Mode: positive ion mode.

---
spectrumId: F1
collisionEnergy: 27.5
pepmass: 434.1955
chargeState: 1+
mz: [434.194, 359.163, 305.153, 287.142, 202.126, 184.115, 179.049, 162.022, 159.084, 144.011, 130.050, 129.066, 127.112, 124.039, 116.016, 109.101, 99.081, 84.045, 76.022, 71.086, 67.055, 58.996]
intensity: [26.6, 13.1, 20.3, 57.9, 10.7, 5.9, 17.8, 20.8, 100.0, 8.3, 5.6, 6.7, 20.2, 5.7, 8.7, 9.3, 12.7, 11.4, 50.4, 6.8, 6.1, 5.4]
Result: Main product ions: 287.142 C13H23N2O3S+, 159.084 C8H15OS+. Ion C18H32N3O7S+, likely [M+H]+ of C18H31N3O7S; structure open. Likely class: Carboxylic acids and derivatives.
Ranked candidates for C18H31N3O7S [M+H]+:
  21% CCCCCC(=O)CCSCC(NC(=O)CCC(N)C(=O)O)C(=O)NCC(=O)O (in silico)
  79% not listed

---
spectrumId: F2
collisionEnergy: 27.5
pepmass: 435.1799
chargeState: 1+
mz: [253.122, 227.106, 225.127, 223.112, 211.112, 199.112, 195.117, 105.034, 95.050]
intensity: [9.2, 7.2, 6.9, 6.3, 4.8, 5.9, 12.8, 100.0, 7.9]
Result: Fragments: 253.122 C17H17O2+, 227.106 C15H15O2+, 225.127 C16H17O+, 195.117 C15H15+, 105.034 C7H5O+, 95.050 C6H7O+. Composition C26H27O6+; not identified further.

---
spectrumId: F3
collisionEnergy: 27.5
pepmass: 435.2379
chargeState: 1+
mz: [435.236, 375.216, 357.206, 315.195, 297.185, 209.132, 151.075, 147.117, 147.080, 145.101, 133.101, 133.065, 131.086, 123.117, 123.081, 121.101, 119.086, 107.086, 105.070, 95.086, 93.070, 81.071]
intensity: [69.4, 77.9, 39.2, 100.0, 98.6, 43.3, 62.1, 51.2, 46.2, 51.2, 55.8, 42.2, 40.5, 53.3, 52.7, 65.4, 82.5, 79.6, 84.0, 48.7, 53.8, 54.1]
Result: Peaks explained: 315.195 C20H27O3+, 297.185 C20H25O2+. Composition C24H35O7+; not identified further.

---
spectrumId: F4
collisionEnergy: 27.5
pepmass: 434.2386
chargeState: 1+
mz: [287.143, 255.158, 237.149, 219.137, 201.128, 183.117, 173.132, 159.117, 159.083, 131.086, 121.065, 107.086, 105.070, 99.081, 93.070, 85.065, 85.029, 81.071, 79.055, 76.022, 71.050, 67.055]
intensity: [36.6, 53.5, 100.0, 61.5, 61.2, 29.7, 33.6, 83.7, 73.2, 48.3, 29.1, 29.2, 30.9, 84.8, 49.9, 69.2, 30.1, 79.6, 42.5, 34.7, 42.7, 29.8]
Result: Fragment formulas: 237.149 C14H21O3+, 99.081 C6H11O+. Ion C20H36NO9+, likely [M+NH4]+ of C20H32O9; structure open.

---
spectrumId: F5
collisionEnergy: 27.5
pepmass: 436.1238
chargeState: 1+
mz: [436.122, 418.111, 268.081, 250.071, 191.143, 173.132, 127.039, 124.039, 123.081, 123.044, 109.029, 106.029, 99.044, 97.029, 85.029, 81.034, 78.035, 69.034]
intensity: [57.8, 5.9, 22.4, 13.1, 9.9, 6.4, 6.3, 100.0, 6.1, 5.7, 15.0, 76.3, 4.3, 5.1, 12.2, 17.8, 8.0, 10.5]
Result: Fragments: 268.081 C12H14NO6+, 250.071 C12H12NO5+, 124.039 C6H6NO2+, 109.029 C6H5O2+, 106.029 C6H4NO+, 81.034 C5H5O+. Composition C20H22NO10+; not identified further.

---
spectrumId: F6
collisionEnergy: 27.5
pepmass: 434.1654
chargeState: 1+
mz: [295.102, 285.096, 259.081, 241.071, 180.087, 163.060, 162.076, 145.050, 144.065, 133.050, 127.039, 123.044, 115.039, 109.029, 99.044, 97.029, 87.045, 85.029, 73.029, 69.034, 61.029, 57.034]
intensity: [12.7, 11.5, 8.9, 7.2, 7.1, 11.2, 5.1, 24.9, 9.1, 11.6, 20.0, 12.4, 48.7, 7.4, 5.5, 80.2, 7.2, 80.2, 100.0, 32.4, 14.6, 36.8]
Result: Main product ions: 97.029 C5H5O2+, 85.029 C4H5O2+, 73.029 C3H5O2+. Ion C18H28NO11+, likely [M+NH4]+ of C18H24O11; structure open. Likely class: Organooxygen compounds.
Ranked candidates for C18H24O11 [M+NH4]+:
  49% O=C(OC1OC(COC2OCC(O)C(O)C2O)C(O)C(O)C1O)c1ccccc1
  7% Paeonicluside, O=Cc1ccccc1OC1OC(COC2OCC(O)C(O)C2O)C(O)C(O)C1O
  44% not listed

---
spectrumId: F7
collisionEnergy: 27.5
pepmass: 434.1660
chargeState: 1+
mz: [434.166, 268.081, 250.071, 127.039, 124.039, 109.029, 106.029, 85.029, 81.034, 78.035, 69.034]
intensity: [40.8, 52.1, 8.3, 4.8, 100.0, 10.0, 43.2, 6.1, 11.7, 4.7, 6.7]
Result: Main product ions: 268.081 C12H14NO6+, 124.039 C6H6NO2+, 106.029 C6H4NO+. Ion C18H28NO11+, likely [M+H]+ of C18H27NO11; structure open.

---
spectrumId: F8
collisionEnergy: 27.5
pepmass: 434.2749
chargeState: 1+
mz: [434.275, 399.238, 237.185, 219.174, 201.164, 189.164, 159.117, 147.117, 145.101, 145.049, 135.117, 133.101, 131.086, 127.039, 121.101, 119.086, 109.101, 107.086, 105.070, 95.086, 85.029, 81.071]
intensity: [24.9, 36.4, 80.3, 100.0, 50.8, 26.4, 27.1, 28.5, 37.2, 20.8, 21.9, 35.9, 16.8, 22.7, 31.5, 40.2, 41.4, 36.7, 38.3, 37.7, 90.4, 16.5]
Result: Fragments: 219.174 C15H23O+, 85.029 C4H5O2+. Ion C21H40NO8+, likely [M+NH4]+ of C21H36O8; structure open. Likely class: Prenol lipids.

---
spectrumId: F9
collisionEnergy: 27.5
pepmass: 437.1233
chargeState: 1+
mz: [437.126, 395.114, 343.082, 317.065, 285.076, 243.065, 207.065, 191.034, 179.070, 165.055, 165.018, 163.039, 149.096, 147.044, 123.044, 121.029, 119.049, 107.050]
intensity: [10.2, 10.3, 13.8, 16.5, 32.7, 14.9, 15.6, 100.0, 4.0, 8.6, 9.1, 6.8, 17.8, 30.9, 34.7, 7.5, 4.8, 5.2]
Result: Main product ions: 285.076 C16H13O5+, 191.034 C10H7O4+, 147.044 C9H7O2+, 123.044 C7H7O2+. Composition C24H21O8+; not identified further. Likely class: Flavonoids.

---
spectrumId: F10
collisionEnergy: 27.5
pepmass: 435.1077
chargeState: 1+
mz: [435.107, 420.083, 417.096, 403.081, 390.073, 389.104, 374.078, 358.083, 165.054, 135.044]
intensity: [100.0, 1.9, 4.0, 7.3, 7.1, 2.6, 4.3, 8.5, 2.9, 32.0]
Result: Assigned ions: 417.096 C24H17O7+, 403.081 C23H15O7+, 165.054 C9H9O3+, 135.044 C8H7O2+. Ion formula probably C24H19O8+.

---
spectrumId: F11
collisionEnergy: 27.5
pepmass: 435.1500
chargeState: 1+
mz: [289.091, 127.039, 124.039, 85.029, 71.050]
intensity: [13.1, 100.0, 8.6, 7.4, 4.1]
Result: Main product ions: 289.091 C12H17O8+, 127.039 C6H7O3+. Ion C18H27O12+, likely [M+H]+ of C18H26O12; structure open. Likely class: Organooxygen compounds.
Ranked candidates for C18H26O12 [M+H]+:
  10% Cc1occc(=O)c1OC1OC(COC2OC(C)C(O)C(O)C2O)C(O)C(O)C1O (in silico)
  90% not listed

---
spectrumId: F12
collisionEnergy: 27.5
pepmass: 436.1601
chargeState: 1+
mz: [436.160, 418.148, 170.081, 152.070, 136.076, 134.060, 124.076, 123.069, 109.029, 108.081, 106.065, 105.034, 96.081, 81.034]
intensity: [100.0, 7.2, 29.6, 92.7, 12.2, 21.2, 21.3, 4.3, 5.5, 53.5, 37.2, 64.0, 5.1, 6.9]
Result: Assigned ions: 152.070 C8H10NO2+, 108.081 C7H10N+, 105.034 C7H5O+. Ion C21H26NO9+, likely [M+H]+ of C21H25NO9; structure open. Likely class: Pyridines and derivatives.
Ranked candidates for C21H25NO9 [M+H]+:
  14% Cc1ncc(COC2OC(COC(=O)c3ccccc3)C(O)C(O)C2O)c(CO)c1O (in silico)
  86% not listed

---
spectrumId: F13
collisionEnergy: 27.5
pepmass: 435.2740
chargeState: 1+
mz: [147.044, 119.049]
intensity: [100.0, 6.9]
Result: Ion C25H39O6+, likely [M+H]+ of C25H38O6; structure open.

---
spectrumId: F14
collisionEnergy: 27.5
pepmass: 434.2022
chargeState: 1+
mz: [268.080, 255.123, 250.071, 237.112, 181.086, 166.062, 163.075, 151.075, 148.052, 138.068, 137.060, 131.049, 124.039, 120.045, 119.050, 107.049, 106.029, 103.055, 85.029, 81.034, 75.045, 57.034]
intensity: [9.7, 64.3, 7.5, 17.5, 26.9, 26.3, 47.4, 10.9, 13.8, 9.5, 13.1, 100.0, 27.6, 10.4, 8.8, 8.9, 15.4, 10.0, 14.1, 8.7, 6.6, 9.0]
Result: Composition C19H32NO10+; not identified further.

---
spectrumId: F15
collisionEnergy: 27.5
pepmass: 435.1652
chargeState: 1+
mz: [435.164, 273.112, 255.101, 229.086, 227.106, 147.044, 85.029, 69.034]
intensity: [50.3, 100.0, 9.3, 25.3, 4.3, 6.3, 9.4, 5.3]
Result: Fragment formulas: 273.112 C16H17O4+, 229.086 C14H13O3+, 85.029 C4H5O2+. Ion C22H27O9+, likely [M+H]+ of C22H26O9; structure open.

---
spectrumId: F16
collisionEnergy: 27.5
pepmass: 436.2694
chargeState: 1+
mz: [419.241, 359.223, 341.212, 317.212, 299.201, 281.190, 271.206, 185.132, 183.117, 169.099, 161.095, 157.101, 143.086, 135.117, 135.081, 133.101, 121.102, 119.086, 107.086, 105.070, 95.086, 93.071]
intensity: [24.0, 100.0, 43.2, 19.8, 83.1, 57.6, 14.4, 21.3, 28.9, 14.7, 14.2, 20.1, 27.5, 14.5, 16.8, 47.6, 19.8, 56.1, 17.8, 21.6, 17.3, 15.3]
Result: Peaks explained: 359.223 C22H31O4+, 341.212 C22H29O3+, 299.201 C20H27O2+, 183.117 C14H15+, 133.101 C10H13+, 119.086 C9H11+. Ion C24H38NO6+, likely [M+NH4]+ of C24H34O6; structure open.

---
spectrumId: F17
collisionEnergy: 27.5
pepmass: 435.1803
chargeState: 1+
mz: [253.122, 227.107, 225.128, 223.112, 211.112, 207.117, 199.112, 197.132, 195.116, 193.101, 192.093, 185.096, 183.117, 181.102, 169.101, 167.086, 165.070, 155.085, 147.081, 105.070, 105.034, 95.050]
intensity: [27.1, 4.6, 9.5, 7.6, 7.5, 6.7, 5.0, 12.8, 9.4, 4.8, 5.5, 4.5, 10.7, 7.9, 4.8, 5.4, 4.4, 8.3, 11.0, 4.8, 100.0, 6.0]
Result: Fragments: 253.122 C17H17O2+, 197.132 C15H17+, 147.081 C10H11O+, 105.034 C7H5O+. Composition C26H27O6+; not identified further.

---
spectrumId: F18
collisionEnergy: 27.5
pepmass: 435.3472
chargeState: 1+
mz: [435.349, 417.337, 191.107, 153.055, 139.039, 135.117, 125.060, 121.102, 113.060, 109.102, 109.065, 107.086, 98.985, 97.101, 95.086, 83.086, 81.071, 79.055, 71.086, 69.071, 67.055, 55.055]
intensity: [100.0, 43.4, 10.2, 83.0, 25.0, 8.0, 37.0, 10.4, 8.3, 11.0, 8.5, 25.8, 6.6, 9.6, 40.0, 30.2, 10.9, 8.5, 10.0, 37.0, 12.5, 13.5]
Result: Assigned ions: 417.337 C27H45O3+, 153.055 C8H9O3+. Composition C27H47O4+; not identified further.

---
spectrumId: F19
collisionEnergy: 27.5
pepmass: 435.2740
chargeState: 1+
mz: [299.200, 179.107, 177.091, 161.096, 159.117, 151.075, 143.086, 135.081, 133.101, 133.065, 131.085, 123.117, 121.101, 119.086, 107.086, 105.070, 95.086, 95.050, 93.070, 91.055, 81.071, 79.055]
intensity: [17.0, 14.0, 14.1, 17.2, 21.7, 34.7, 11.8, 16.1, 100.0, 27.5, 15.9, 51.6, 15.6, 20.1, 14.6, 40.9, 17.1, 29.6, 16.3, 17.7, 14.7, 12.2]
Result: Fragment formulas: 151.075 C9H11O2+, 133.101 C10H13+, 123.117 C9H15+, 105.070 C8H9+. Composition C25H39O6+; not identified further.

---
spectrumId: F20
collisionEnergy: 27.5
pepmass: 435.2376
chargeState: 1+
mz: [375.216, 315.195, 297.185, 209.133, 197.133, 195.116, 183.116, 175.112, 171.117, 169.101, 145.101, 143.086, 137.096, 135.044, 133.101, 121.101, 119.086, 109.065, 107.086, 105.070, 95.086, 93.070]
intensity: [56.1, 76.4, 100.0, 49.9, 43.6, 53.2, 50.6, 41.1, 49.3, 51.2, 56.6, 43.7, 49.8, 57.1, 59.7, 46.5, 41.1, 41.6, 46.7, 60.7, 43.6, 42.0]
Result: Fragment formulas: 297.185 C20H25O2+, 105.070 C8H9+. Composition C24H35O7+; not identified further.

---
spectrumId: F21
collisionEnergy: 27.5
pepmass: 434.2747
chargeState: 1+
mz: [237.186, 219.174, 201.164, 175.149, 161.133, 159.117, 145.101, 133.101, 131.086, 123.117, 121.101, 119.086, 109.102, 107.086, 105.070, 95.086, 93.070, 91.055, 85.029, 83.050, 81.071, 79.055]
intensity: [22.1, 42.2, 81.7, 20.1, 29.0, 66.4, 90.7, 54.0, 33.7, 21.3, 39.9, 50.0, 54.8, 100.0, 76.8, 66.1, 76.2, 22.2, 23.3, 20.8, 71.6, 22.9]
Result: Peaks explained: 201.164 C15H21+, 145.101 C11H13+, 107.086 C8H11+. Ion C21H40NO8+, likely [M+NH4]+ of C21H36O8; structure open. Likely class: Prenol lipids.

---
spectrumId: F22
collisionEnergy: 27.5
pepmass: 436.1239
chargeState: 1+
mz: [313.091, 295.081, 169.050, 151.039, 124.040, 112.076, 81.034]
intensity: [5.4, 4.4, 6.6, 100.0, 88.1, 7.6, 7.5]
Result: Composition C20H22NO10+; not identified further.

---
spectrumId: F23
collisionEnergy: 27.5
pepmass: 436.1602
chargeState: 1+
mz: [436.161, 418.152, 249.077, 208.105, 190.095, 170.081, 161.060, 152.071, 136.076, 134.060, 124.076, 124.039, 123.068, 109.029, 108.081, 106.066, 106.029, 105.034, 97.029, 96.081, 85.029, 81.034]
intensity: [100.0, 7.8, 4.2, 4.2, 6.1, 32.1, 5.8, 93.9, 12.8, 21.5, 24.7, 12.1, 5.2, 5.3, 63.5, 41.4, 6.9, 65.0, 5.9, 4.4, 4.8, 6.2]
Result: Peaks explained: 152.071 C8H10NO2+, 108.081 C7H10N+, 106.066 C7H8N+, 105.034 C7H5O+. Ion C21H26NO9+, likely [M+H]+ of C21H25NO9; structure open. Likely class: Pyridines and derivatives.
Ranked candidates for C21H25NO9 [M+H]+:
  14% Cc1ncc(COC2OC(COC(=O)c3ccccc3)C(O)C(O)C2O)c(CO)c1O (in silico)
  86% not listed

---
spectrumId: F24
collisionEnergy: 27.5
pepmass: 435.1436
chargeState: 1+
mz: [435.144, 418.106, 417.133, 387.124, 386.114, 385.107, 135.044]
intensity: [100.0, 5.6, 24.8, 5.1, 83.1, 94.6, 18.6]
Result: Fragments: 417.133 C25H21O6+, 387.124 C24H19O5+, 385.107 C24H17O5+, 135.044 C8H7O2+. Ion formula probably C25H23O7+.

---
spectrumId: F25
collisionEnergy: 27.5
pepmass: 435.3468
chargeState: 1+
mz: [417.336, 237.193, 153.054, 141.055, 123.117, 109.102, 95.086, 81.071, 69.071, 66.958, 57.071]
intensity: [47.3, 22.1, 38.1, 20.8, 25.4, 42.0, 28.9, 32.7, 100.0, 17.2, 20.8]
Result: Peaks explained: 417.336 C27H45O3+, 153.054 C8H9O3+, 109.102 C8H13+, 95.086 C7H11+, 81.071 C6H9+, 69.071 C5H9+. Composition C27H47O4+; not identified further.

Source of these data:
Species named by the depositors: Taxus wallichiana var. chinensis
Acquired on: Q Exactive
Project: Reference metabolome of Taxus wallichiana var. chinensis, several tissues, redundant spectra removed
